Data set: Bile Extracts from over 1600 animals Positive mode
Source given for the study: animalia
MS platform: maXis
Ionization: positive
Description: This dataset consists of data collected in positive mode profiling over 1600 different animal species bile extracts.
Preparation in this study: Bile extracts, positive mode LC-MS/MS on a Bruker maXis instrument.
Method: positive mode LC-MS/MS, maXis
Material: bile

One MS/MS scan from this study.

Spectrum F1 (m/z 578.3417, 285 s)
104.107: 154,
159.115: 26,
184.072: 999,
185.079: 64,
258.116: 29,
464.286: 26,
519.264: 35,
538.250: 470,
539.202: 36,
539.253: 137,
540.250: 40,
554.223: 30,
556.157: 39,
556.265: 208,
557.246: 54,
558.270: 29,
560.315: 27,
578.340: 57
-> Ion formula C26H54NNaO9P+; adduct and structure open. This ion alone may not settle the call.
Peak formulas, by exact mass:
  104.107 = C5H14NO+
  185.079 = C7H14NaO4+
  578.340 = C26H54NNaO9P+ (precursor)
